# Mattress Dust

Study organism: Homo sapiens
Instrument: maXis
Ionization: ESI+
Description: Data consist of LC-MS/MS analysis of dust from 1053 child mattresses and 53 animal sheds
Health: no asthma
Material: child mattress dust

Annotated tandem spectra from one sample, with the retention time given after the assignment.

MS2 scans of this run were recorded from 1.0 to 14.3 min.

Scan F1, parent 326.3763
184.205 5 C12H26N+
186.221 28 C12H28N+
187.223 5
326.375 100 precursor
Interpretation: Didecyl-dimethylammonium, CCCCCCCCCC[N+](C)(C)CCCCCCCCCC or a close isomer (C22H48N, [M]+). Likely class: Organonitrogen compounds. Retention time: 530 s.
Structure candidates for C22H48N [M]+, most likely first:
Didecyl-dimethylammonium, CCCCCCCCCC[N+](C)(C)CCCCCCCCCC: 96%
none of these: 4%

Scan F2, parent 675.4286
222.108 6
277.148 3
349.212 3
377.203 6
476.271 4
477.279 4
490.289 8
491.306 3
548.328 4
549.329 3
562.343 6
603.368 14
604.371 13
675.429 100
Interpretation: C34H60N4NaO8+; most likely C34H60N4O8 as [M+Na]+. No structure assigned. Likely class: Peptidomimetics. Retention time: 563 s.
Structure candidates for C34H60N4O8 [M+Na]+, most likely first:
CC(C)CC1NC(=O)C(C(C)C)NC(=O)C(C(C)C)OC(=O)C(CC(C)C)N(C)C(=O)C(C(C)C)NC(=O)C(CC(C)C)OC1=O: 6%
Sporidesmolide II, CCC(C)C1N=C(O)C(C(C)C)OC(=O)C(CC(C)C)N(C)C(=O)C(C(C)C)N=C(O)C(C(C)C)OC(=O)C(CC(C)C)N=C1O: 5%
CC(C)CC1C(=O)OC(C(C)C)C(=O)NC(C(C)C)C(=O)N(C)C(CC(C)C)C(=O)OC(C(C)C)C(=O)NC(C(C)C)C(=O)N1C (in silico): 4%
CCC(C)C1C(=O)OC(C(C)C)C(=O)NC(C(C)C)C(=O)N(C)C(CC(C)C)C(=O)OC(C(C)C)C(=O)NC(C(C)C)C(=O)N1C (in silico): 3%
none of these: 82%

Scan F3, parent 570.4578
127.149 9 C9H19+
133.087 100 C6H13O3+
134.089 9
135.101 7 C6H15O3+
177.112 66 C8H17O4+
183.209 23 C13H27+
184.214 9
221.138 22 C10H21O5+
227.232 7
271.260 11
283.174 7 C12H27O7+
315.288 15
327.200 9 C14H31O8+
371.225 36 C16H35O9+
372.228 10
491.289 10
553.426 28 C29H61O9+
554.429 14 C28H60NO9+
Interpretation: C29H64NO9+; most likely C29H60O9 as [M+NH4]+. No structure assigned. Likely class: Organooxygen compounds. Retention time: 551 s.
Structure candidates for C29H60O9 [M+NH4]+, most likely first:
CCCCCCCCCCCCCOCCOCCOCCOCCOCCOCCOCCOCCO: 28%
CC(C)CCCCCCCCCCOCCOCCOCCOCCOCCOCCOCCOCCO: 10%
none of these: 62%

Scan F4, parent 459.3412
243.116 4
282.275 38
283.276 7
292.092 5
293.102 6
326.303 100 C20H40NO2+
327.308 30
328.312 8
340.282 45 C20H38NO3+
341.285 11
412.193 5
Interpretation: C24H47N2O6+; most likely C24H46N2O6 as [M+H]+. No structure assigned. Likely class: Carboxylic acids and derivatives. Retention time: 453 s.
Structure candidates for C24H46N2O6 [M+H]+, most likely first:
CCCCCCCCCCCCCCCC(=O)N(CCO)CCN(CC(=O)O)CC(=O)O: 48%
none of these: 52%

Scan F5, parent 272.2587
102.057 1
104.072 20 C4H10NO2+
105.074 1
212.239 1 C14H30N+
272.258 100 precursor
Interpretation: Composition C16H34NO2+; not identified further. Retention time: 394 s.
Structure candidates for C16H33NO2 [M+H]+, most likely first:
2-(Dodecyldimethylammonio)acetate, CCCCCCCCCCCC[N+](C)(C)CC(=O)[O-]: 30%
none of these: 70%

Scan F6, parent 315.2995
254.246 100 C16H32NO+
255.250 19
256.254 3
298.270 18 C18H36NO2+
299.274 3
315.295 2
Interpretation: C18H39N2O2+; most likely C18H38N2O2 as [M+H]+. No structure assigned. Retention time: 415 s.
Structure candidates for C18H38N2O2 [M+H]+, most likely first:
N-[2-(2-hydroxyethylamino)ethyl]tetradecanamide, CCCCCCCCCCCCCC(=O)NCCNCCO: 30%
N-(2-aminoethyl)-N-(2-hydroxyethyl)tetradecanamide, CCCCCCCCCCCCCC(=O)N(CCN)CCO: 7%
none of these: 63%

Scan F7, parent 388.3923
91.056 9 C7H7+
251.049 4
296.329 68 C20H42N+
297.334 14
298.333 4
388.392 100 precursor
Interpretation: N-Benzyldimethylstearyl ammonium, CCCCCCCCCCCCCCCCCC[N+](C)(C)Cc1ccccc1 or a close isomer (C27H50N, [M]+). Likely class: Benzene and substituted derivatives. Retention time: 595 s.
Structure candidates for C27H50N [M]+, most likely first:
N-Benzyldimethylstearyl ammonium, CCCCCCCCCCCCCCCCCC[N+](C)(C)Cc1ccccc1: 92%
none of these: 8%

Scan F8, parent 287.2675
226.215 100 C14H28NO+
227.218 19
270.241 11 C16H32NO2+
271.247 4
Interpretation: C16H35N2O2+; most likely C16H34N2O2 as [M+H]+. No structure assigned. Retention time: 370 s.
Structure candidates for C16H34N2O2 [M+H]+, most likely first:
N-[2-(2-hydroxyethylamino)ethyl]dodecanamide, CCCCCCCCCCCC(=O)NCCNCCO: 47%
N-(2-aminoethyl)-N-(2-hydroxyethyl)dodecanamide, CCCCCCCCCCCC(=O)N(CCN)CCO: 5%
none of these: 48%

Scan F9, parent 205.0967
103.057 5
115.056 50 C9H7+
116.058 5
117.060 20
118.067 100
119.070 9
130.066 22 C9H8N+ indolylmethyl (quinolinium)
132.082 32 C9H10N+ from *Cc1c[nH]c2ccccc12
133.084 5
142.065 33 C10H8N+
143.073 58
144.080 42 C10H10N+
145.085 7
146.061 70 C9H8NO+
147.063 10
159.091 14 C10H11N2+ tryptophan immonium
170.060 18 C11H8NO+
188.070 10 C11H10NO2+
Interpretation: C11H12N2O2, seen as [M+H]+. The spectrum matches Tryptophan, NC(Cc1c[nH]c2ccccc12)C(=O)O (MSI level 2). Belongs to Indoles and derivatives. Retention time: 171 s.

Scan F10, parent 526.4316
89.061 7
117.091 6 C6H13O2+
133.087 100
134.089 6
177.112 55
178.116 11
183.210 14 C13H27+
195.125 6
221.136 12
227.234 9 C15H31O+
239.147 12 C10H23O6+
271.261 15 C17H35O2+
283.172 13
315.290 11
327.201 51 C14H31O8+
328.201 13
509.405 20 C27H57O8+
510.400 8 C26H56NO8+
Interpretation: C27H60NO8+; most likely C27H56O8 as [M+NH4]+. No structure assigned. Likely class: Organooxygen compounds. Retention time: 552 s.
Structure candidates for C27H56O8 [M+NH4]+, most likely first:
CCCCCCCCCCCCCOCCOCCOCCOCCOCCOCCOCCO: 23%
CC(C)CCCCCCCCCCOCCOCCOCCOCCOCCOCCOCCO: 15%
none of these: 62%

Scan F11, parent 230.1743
95.087 6 C7H11+
112.114 47 C7H14N+
113.099 10
130.124 100 C7H16NO+
131.126 5
174.112 63 C8H16NO3+
175.115 8
Interpretation: Formula C12H23NO3, ion [M+H]+. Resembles Icaridin (CCC(C)OC(=O)N1CCCCC1CCO) but not peak for peak; possibly an isomer. Belongs to Piperidines. Retention time: 245 s.

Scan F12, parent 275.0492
108.046 1
166.066 1
167.073 1
170.083 1
182.083 2
193.076 7 C13H9N2+ from *c1ccc2[nH]c(-c3ccccc3)nc2c1
194.084 36
195.091 12 C13H11N2+ from *c1ccc2[nH]c(-c3ccccc3)nc2c1
196.094 2
209.071 1
210.078 2
211.086 6 C13H11N2O+
212.089 1
226.074 35
227.076 3
275.049 100 precursor
Interpretation: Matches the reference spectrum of Ensulizole. Formula C13H10N2O3S, ion [M+H]+, structure O=S(=O)(O)c1ccc2[nH]c(-c3ccccc3)nc2c1. Compound class: Organoheterocyclic compounds / Benzimidazoles. Retention time: 193 s.
